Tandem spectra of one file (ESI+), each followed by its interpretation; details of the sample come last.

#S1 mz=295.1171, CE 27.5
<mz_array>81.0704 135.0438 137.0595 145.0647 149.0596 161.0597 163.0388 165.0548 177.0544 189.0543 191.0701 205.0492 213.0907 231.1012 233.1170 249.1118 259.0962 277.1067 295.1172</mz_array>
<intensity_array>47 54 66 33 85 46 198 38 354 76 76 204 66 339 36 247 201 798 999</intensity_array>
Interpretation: Fragments: 277.1067 C15H17O5+, 259.0962 C15H15O4+, 249.1118 C14H17O4+, 231.1012 C14H15O3+, 205.0492 C11H9O4+, 177.0544 C10H9O3+. C15H19O6+; most likely C15H18O6 as [M+H]+. No structure assigned.

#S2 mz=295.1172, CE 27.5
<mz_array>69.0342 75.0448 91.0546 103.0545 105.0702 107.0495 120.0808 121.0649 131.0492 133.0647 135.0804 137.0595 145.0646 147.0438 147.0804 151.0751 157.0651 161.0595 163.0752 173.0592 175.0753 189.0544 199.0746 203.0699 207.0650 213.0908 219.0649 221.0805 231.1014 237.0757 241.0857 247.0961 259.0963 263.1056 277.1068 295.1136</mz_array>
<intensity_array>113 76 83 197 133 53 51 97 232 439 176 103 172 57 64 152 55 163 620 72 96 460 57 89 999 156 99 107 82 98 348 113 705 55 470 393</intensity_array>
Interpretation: C15H19O6+; most likely C15H18O6 as [M+H]+. No structure assigned.

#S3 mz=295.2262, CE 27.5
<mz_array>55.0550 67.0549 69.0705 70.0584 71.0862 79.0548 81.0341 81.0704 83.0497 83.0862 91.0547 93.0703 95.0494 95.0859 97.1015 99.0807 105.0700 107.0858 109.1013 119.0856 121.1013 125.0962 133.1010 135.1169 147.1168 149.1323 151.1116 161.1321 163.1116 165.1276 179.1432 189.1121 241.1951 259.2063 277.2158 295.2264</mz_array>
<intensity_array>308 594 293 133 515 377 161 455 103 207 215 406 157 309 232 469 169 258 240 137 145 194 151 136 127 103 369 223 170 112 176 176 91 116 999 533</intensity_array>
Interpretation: Fragments: 277.2158 C18H29O2+, 99.0807 C6H11O+, 71.0862 C5H11+, 67.0549 C5H7+. The ion is C18H31O3+.

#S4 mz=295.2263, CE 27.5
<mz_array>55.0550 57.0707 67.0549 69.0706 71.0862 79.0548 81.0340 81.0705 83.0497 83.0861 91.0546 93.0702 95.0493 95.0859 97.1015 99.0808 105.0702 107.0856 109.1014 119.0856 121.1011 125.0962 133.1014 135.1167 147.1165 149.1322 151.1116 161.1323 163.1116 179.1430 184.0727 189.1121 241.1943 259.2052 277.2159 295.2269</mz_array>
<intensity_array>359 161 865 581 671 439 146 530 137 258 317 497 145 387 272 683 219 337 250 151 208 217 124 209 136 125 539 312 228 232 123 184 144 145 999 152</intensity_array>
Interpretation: The ion is C18H31O3+.

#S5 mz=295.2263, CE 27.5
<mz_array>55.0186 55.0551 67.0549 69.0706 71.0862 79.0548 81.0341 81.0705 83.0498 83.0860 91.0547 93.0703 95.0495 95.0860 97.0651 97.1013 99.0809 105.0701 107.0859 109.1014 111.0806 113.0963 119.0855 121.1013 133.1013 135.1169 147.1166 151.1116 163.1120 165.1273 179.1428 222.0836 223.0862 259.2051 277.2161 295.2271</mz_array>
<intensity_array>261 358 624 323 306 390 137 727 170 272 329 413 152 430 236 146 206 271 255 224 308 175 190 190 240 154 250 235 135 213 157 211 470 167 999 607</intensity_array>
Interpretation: Main product ions: 277.2161 C18H29O2+, 95.0860 C7H11+, 81.0705 C6H9+, 67.0549 C5H7+. The ion is C18H31O3+.

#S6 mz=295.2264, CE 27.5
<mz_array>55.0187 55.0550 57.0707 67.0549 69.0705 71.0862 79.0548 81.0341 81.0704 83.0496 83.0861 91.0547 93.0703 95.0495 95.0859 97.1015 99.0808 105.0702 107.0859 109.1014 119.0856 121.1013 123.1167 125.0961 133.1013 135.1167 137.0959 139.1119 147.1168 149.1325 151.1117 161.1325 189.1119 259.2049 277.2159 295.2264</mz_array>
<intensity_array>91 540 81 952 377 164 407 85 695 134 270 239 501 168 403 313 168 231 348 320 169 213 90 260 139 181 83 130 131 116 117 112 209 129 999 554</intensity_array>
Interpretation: The ion is C18H31O3+.

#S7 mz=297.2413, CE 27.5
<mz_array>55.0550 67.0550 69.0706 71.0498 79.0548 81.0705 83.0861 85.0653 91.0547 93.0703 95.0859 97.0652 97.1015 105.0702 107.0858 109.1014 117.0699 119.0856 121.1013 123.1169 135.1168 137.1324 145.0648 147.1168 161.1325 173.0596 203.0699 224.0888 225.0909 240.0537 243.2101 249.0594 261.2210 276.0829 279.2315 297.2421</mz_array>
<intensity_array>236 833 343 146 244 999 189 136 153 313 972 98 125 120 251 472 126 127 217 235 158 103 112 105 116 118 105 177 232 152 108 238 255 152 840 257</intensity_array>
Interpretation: The ion is C18H33O3+.

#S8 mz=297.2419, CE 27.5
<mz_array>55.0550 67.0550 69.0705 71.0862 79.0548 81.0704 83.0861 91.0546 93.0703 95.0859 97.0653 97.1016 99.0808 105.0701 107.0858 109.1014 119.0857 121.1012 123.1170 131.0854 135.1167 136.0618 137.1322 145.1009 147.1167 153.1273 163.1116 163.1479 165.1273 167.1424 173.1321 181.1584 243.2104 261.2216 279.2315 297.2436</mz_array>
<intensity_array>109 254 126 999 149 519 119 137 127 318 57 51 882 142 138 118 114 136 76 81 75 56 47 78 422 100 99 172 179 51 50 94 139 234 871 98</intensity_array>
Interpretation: Main product ions: 99.0808 C6H11O+, 71.0862 C5H11+. The ion is C18H33O3+.

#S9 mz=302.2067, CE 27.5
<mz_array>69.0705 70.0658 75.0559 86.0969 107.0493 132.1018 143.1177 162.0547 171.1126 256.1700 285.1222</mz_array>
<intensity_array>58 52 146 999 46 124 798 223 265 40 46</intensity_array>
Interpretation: C14H28N3O4+; most likely C14H27N3O4 as [M+H]+. No structure assigned.
Candidates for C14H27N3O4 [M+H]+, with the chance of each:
Gly-Ile-Ile, CCC(C)C(NC(=O)C(NC(=O)CN)C(C)CC)C(=O)O: 0.17
Gly-Leu-Ile, CCC(C)C(NC(=O)C(CC(C)C)NC(=O)CN)C(=O)O: 0.05
Gly-Ile-Leu, CCC(C)C(NC(=O)CN)C(=O)NC(CC(C)C)C(=O)O: 0.04
something else: 0.74

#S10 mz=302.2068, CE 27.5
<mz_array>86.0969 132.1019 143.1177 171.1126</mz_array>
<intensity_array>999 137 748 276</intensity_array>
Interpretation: Fragment formulas: 143.1177 C7H15N2O+, 86.0969 C5H12N+. C14H28N3O4+; most likely C14H27N3O4 as [M+H]+. No structure assigned.
Candidates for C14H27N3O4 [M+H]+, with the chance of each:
Gly-Ile-Ile, CCC(C)C(NC(=O)C(NC(=O)CN)C(C)CC)C(=O)O: 0.17
Gly-Leu-Ile, CCC(C)C(NC(=O)C(CC(C)C)NC(=O)CN)C(=O)O: 0.05
Gly-Ile-Leu, CCC(C)C(NC(=O)CN)C(=O)NC(CC(C)C)C(=O)O: 0.04
something else: 0.74

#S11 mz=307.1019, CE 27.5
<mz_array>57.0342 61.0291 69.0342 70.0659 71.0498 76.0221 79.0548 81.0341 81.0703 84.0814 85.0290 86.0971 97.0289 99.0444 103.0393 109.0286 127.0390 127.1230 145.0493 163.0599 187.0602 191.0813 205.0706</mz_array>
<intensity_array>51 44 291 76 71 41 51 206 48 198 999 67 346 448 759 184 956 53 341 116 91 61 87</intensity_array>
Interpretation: The ion is best explained as C12H19O9+.

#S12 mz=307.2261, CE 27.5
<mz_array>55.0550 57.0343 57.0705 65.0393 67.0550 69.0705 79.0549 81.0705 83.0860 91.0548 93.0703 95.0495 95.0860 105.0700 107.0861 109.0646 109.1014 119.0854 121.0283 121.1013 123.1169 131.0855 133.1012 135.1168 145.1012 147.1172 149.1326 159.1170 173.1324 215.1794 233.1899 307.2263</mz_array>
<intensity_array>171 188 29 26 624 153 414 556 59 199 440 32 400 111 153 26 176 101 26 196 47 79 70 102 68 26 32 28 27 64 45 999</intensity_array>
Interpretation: The ion is C19H31O3+.

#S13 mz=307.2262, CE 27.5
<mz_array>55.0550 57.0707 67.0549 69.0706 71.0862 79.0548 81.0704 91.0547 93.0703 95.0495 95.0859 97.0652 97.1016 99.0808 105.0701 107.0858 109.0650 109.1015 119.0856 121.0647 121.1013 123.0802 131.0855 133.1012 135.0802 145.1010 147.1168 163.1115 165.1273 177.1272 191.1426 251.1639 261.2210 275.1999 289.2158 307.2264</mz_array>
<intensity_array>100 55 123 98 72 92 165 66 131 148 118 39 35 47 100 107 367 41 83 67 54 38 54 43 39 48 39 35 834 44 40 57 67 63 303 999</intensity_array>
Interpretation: The ion is C19H31O3+.
Candidates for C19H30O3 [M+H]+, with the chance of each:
9-(3-methyl-5-pentylfuran-2-yl)non-8-enoic acid, CCCCCc1cc(C)c(C=CCCCCCCC(=O)O)o1: 0.17
something else: 0.83

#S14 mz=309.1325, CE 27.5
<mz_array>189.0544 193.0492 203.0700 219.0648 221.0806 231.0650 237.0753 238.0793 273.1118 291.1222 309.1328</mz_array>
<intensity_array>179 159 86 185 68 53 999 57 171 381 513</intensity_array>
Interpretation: C16H21O6+; most likely C16H20O6 as [M+H]+. No structure assigned. Likely class: Benzopyrans.

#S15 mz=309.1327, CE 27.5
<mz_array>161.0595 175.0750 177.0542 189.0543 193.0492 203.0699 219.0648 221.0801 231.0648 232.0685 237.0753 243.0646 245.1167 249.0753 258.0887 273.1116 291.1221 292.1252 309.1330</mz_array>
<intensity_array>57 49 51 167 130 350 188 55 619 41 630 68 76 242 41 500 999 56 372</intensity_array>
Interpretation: C16H21O6+; most likely C16H20O6 as [M+H]+. No structure assigned. Likely class: Benzopyrans.

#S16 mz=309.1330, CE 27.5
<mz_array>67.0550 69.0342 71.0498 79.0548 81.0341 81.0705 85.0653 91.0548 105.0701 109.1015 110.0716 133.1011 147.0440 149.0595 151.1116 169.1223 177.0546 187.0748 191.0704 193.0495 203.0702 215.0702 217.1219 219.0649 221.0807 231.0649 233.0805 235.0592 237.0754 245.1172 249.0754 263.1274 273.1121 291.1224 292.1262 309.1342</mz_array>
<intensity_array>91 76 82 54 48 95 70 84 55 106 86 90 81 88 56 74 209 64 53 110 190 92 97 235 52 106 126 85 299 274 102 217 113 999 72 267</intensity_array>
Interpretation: C16H21O6+; most likely C16H20O6 as [M+H]+. No structure assigned.

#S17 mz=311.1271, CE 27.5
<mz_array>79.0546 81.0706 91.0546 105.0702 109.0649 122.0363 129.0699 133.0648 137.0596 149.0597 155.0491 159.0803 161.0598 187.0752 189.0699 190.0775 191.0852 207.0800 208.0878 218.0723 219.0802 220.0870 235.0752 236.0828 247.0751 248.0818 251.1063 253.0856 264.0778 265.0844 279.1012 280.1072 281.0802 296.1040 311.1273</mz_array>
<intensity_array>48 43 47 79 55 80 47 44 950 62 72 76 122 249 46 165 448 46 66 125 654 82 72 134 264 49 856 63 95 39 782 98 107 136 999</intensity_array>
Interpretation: The ion is C19H19O4+.

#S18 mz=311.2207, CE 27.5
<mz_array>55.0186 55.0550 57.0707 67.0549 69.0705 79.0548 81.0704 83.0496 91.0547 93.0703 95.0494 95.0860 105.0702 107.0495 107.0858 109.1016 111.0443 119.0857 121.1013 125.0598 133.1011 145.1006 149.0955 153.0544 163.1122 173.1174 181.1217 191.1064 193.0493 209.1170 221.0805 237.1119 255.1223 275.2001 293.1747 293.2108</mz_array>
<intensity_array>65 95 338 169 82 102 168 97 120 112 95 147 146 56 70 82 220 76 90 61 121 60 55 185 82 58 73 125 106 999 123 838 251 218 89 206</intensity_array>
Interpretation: Main product ions: 293.2108 C18H29O3+, 275.2001 C18H27O2+, 209.1170 C12H17O3+, 153.0544 C8H9O3+, 111.0443 C6H7O2+, 57.0707 C4H9+. The ion is C18H31O4+.

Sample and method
Source given for the study: Coriandrum sativum
MS platform: Q Exactive
Title: Reference metabolome of Coriandrum sativum, several tissues, redundant spectra removed
